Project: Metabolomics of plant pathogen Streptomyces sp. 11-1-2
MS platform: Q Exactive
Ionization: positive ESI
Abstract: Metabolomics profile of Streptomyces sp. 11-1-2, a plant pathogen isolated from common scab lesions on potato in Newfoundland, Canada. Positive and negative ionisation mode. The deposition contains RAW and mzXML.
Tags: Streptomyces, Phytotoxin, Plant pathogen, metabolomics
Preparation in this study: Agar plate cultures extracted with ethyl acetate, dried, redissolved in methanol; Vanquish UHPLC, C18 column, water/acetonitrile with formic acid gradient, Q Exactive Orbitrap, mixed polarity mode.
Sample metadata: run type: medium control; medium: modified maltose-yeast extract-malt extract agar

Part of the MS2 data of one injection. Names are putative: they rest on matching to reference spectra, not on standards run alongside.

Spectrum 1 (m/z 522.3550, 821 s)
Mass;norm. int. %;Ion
522.3555;22;C26H53NO7P+ (precursor)
504.3436;9;
184.0733;100;C5H15NO4P+
125.0000;17;C2H6O4P+
104.1074;93;C5H14NO+
86.0970;35;C5H12N+
Result: [M+H]+ of LPC 18:1, C26H52NO7P (rule-based lipid annotation).

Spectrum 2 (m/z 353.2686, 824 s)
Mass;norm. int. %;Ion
353.2667;100;C21H37O4+ (precursor)
336.2902;9;
261.2205;9;
243.2107;4;C18H27+
237.2211;16;
219.2102;9;
163.1480;11;C12H19+
149.1325;18;C11H17+
137.1324;10;C10H17+
135.1168;24;C10H15+
123.1170;24;C9H15+
121.1013;34;C9H13+
117.0547;6;
111.1171;12;
109.1015;37;C8H13+
107.0858;25;C8H11+
99.0807;4;C6H11O+
97.1016;34;C7H13+
97.0653;5;
95.0860;68;C7H11+
93.0703;29;C7H9+
91.0548;4;C7H7+
85.1014;4;
85.0655;4;C5H9O+
83.0861;50;C6H11+
81.0704;79;C6H9+
79.0548;18;C6H7+
71.0862;6;
Result: Level 3: C21H36O4 | [M+H]+ | MG 18:3 or isomer.

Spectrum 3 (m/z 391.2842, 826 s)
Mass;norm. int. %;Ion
373.2726;6;
207.1744;9;
165.1275;8;C11H17O+
151.1118;12;C10H15O+
149.0962;6;C10H13O+
147.1169;6;C11H15+
137.0961;33;C9H13O+
135.1169;10;C10H15+
135.0805;10;C9H11O+
133.1013;17;C10H13+
127.1119;16;C8H15O+
125.0963;15;C8H13O+
123.1169;5;C9H15+
123.0806;12;C8H11O+
121.1013;10;C9H13+
119.0858;10;C9H11+
111.0807;8;C7H11O+
109.1015;100;C8H13+
109.0651;5;C7H9O+
107.0859;23;C8H11+
105.0701;7;C8H9+
99.0808;5;
95.0860;17;C7H11+
93.0703;9;C7H9+
85.0653;14;C5H9O+
81.0705;13;C6H9+
Result: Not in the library, but it fragments like 5-(1,2,4a,5-tetramethyl-7-oxo-3,4,8,8a-tetrahydro-2H-naphthalen-1-yl)-3-methylpentanoic acid (CC1=CC(=O)CC2C1(C)CCC(C)C2(C)CCC(C)CC(=O)O) offset by +70.0419 = +C4H6O. Ion C24H39O4+, neutral C24H38O4. The link is tentative.

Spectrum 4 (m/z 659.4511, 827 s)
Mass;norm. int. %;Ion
249.1850;10;C16H25O2+
207.1743;12;C14H23O+
189.1637;6;C14H21+
171.1016;10;C9H15O3+
165.0910;6;C10H13O2+
159.1168;7;C12H15+
153.0910;24;C9H13O2+
151.1118;14;C10H15O+
149.0961;12;C10H13O+
147.1168;7;C11H15+
137.0961;12;C9H13O+
135.1169;8;C10H15+
135.0805;14;C9H11O+
133.1012;22;C10H13+
127.1118;29;C8H15O+
125.0962;20;C8H13O+
123.0806;22;C8H11O+
121.1013;12;C9H13+
119.0857;11;C9H11+
111.0807;10;C7H11O+
109.1015;100;C8H13+
109.0651;13;C7H9O+
107.0859;39;C8H11+
105.0702;7;C8H9+
97.0652;6;C6H9O+
95.0860;14;C7H11+
93.0703;10;C7H9+
81.0705;12;C6H9+
Result: Ion C39H63O8+, likely [M+H]+ of C39H62O8; structure open.
Possible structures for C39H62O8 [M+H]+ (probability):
C=CC=CCCC1OC2CCC3(C)OC4C(O)CC5(C)OC(CCC=C(C)C(C)=CCO)C(C)CC5OC4CC3OC2CCC1(C)O: 35%
none of these: 65%

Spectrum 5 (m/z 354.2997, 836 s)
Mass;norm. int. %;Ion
354.3000;12;C21H40NO3+ (precursor)
336.2895;100;C21H38NO2+ loss of H2O
254.2841;10;C17H36N+
100.0397;33;C4H6NO2+
97.1016;8;C7H13+
83.0861;12;C6H11+
72.0450;6;C3H6NO+
Result: Ion C21H40NO3+, likely [M+H]+ of C21H39NO3; structure open.
Possible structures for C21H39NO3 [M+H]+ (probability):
CCCCCCCCC=CCCCCCCCNC(=O)CCC(=O)O (in silico): 20%
none of these: 80%

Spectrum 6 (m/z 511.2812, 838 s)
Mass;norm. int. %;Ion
511.2790;69;C29H39N2O6+ (precursor)
493.2700;81;C29H37N2O5+ loss of H2O
475.2592;37;C29H35N2O4+ loss of 2 H2O
438.2279;69;C26H32NO5+ loss of C3H7NO
420.2168;100;C26H30NO4+ loss of C3H9NO2
402.2073;37;C26H28NO3+
392.2224;45;C25H30NO3+
374.2118;28;C25H28NO2+
352.1902;56;C22H26NO3+
321.1850;27;C22H25O2+
293.1886;21;
279.1737;25;C20H23O+
269.1898;39;C19H25O+
251.1794;38;C19H23+
183.0787;20;
154.0498;35;C7H8NO3+
144.0291;36;C5H6NO4+
142.0498;23;C6H8NO3+
131.0856;19;C10H11+
123.1171;22;C9H15+
121.1013;27;C9H13+
109.1015;56;C8H13+
107.0860;23;C8H11+
100.0398;57;C4H6NO2+
95.0861;18;C7H11+
93.0704;28;C7H9+
91.0546;26;C7H7+
81.0704;31;C6H9+
Result: Ion C29H39N2O6+, likely [M+H]+ of C29H38N2O6; structure open.

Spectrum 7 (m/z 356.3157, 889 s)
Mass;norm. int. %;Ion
356.3157;11;C21H42NO3+ (precursor)
338.3052;100;C21H40NO2+ loss of H2O
256.2997;7;C17H38N+
100.0397;38;C4H6NO2+
85.1017;5;C6H13+
72.0450;6;C3H6NO+
71.0862;6;C5H11+
Result: Ion C21H42NO3+, likely [M+H]+ of C21H41NO3; structure open.
Possible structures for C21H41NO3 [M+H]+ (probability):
CCCCCCCCCCCCCCCCCNC(=O)CCC(=O)O (in silico): 25%
none of these: 75%

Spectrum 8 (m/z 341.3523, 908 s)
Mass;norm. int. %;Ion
341.3526;43;C21H45N2O+ (precursor)
156.1383;8;C9H18NO+
130.1592;100;C8H20N+
74.0971;10;C4H12N+
Result: Ion C21H45N2O+, likely [M+H]+ of C21H44N2O; structure open.
Possible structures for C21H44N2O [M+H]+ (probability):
1,1-dibutyl-3-dodecylurea, CCCCCCCCCCCCNC(=O)N(CCCC)CCCC: 48%
none of these: 52%

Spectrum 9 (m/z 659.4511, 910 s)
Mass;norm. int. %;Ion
249.1851;11;C16H25O2+
207.1743;12;C14H23O+
173.1323;7;C13H17+
171.1018;9;C9H15O3+
165.0910;8;C10H13O2+
159.1167;9;C12H15+
153.0910;27;C9H13O2+
151.1119;15;C10H15O+
149.0962;11;C10H13O+
147.1169;6;C11H15+
137.0963;12;C9H13O+
135.1168;8;C10H15+
135.0805;14;C9H11O+
133.1013;22;C10H13+
127.1120;29;C8H15O+
125.0963;22;C8H13O+
123.0807;21;C8H11O+
121.1014;11;C9H13+
119.0858;11;C9H11+
111.0807;10;C7H11O+
109.1016;100;C8H13+
109.0651;14;C7H9O+
107.0859;38;C8H11+
105.0703;8;C8H9+
97.0653;6;C6H9O+
95.0860;16;C7H11+
93.0703;9;C7H9+
81.0705;12;C6H9+
Result: Best ion formula, uncertain: C39H63O8+.

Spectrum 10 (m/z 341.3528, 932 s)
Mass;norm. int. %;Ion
341.3524;100;C21H45N2O+ (precursor)
186.2215;8;C12H28N+
158.1904;29;C10H24N+
130.1591;12;C8H20N+
109.1015;2;C8H13+
95.0860;3;C7H11+
86.0973;1;C5H12N+
85.1017;10;C6H13+
83.0860;2;C6H11+
81.0704;3;C6H9+
71.0862;13;C5H11+
Result: Ion C21H45N2O+, likely [M+H]+ of C21H44N2O; structure open.

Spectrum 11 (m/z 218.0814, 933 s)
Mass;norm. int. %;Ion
218.0812;100;C12H12NO3+ (precursor)
200.1281;1;
200.0708;3;C12H10NO2+ loss of H2O
185.0475;2;C11H7NO2+•
174.0914;11;C11H12NO+ loss of CO2
173.0835;4;C11H11NO+•
173.0604;2;C11H9O2+ loss of CH3NO
172.0758;3;C11H10NO+ loss of CH2O2
160.0759;2;C10H10NO+ loss of C2H2O2
157.0528;1;
155.0603;1;
146.0966;1;C10H12N+ loss of C2O3
145.0887;3;C10H11N+•
145.0649;8;C10H9O+ loss of C2H3NO2
144.0809;12;C10H10N+ loss of C2H2O3
143.0730;3;C10H9N+•
143.0494;1;C10H7O+ loss of C2H5NO2
131.0732;2;C9H9N+•
130.0653;11;C9H8N+ loss of C3H4O3
129.0700;1;C10H9+ loss of C2H3NO3
128.0621;1;
117.0702;10;C9H9+
116.0497;1;C8H6N+
115.0545;3;C9H7+
104.0499;1;C7H6N+
103.0547;1;C8H7+
97.0653;1;C6H9O+
91.0547;2;C7H7+
Result: The ion is C12H12NO3+.

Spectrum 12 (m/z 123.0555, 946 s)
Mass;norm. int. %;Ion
123.0555;52;C6H7N2O+ (precursor)
100.0247;5;
95.0496;22;
88.0237;36;
81.0705;8;
80.0501;7;C5H6N+ loss of HNCO
79.0185;100;C5H3O+ loss of CH4N2
70.0133;23;
Result: Ion C6H7N2O+, likely [M+H]+ of C6H6N2O; structure open.
Possible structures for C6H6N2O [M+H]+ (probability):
Nicotinamide, NC(=O)c1cccnc1: 40%
none of these: 60%

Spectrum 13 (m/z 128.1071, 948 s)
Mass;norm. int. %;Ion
128.1071;100;C7H14NO+ (precursor)
110.0604;11;
110.0321;7;
100.0761;8;C5H10NO+ loss of C2H4
87.0683;3;
86.0606;72;C4H8NO+ loss of C3H6
85.0074;11;
82.0657;26;C5H8N+ loss of C2H6O
71.0498;4;C4H7O+ loss of C3H7N
Result: The ion is C7H14NO+.

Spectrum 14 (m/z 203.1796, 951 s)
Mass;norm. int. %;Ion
203.1796;100;C15H23+ (precursor)
186.0511;3;
185.1329;3;
175.1475;12;C13H19+ loss of C2H4
161.1324;23;C12H17+ loss of C3H6
159.1169;4;C12H15+ loss of C3H8
147.1168;56;C11H15+ loss of C4H8
147.0793;4;
144.0809;10;
143.1264;3;
135.1165;4;C10H15+ loss of C5H8
133.1012;35;C10H13+ loss of C5H10
131.0848;3;C10H11+ loss of C5H12
123.1171;7;C9H15+ loss of C6H8
121.1013;19;C9H13+ loss of C6H10
121.0764;20;
119.0858;32;C9H11+ loss of C6H12
110.0607;4;
109.1015;31;C8H13+ loss of C7H10
107.0858;25;C8H11+ loss of C7H12
105.0702;30;C8H9+ loss of C7H14
95.0860;37;C7H11+
93.0704;12;C7H9+
91.0549;9;C7H7+
86.0968;16;
84.9604;3;
81.0704;20;C6H9+
79.0550;3;C6H7+
Result: Level 4: C15H23+.

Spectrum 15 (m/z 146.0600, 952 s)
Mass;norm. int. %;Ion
146.0601;67;C9H8NO+ (precursor)
128.0707;8;
123.0232;11;
122.0194;15;
118.9676;5;
118.0654;100;C8H8N+ loss of CO
110.0605;5;
100.0762;5;
97.0081;5;
91.0548;8;C7H7+ loss of C2HNO
86.0607;5;
82.0657;5;
81.0341;5;C5H5O+ loss of C4H3N
Result: The ion is C9H8NO+. Class: Indoles and derivatives.

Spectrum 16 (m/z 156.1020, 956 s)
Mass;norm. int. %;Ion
156.1019;100;C8H14NO2+ (precursor)
150.9690;4;
138.0912;5;C8H12NO+ loss of H2O
138.0551;8;
132.9759;12;
132.9592;7;
131.9744;10;
128.0709;4;C6H10NO2+ loss of C2H4
114.9659;11;
114.0553;22;C5H8NO2+ loss of C3H6
113.9640;12;
111.0808;13;C7H11O+ loss of CH3NO
110.0969;5;C7H12N+ loss of CH2O2
110.0604;6;C6H8NO+ loss of C2H6O
108.9586;4;
96.0813;4;C6H10N+ loss of C2H4O2
96.0448;8;C5H6NO+ loss of C3H8O
91.9488;5;
90.9483;11;
86.0605;4;C4H8NO+ loss of C4H6O
85.0290;12;C4H5O2+ loss of C4H9N
84.0814;6;C5H10N+ loss of C3H4O2
81.0704;5;C6H9+ loss of C2H5NO2
79.0549;6;C6H7+ loss of C2H7NO2
73.9383;8;
72.9378;21;
72.0815;80;C4H10N+ loss of C4H4O2
Result: The ion is C8H14NO2+.

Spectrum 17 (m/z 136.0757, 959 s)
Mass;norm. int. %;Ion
136.0754;36;C8H10NO+ (precursor)
126.9556;9;
125.9610;5;
119.0355;5;
118.0654;7;C8H8N+ loss of H2O
91.0547;100;C7H7+ loss of CH3NO
90.9482;5;
76.9337;4;
72.9378;7;
Result: The ion is C8H10NO+.
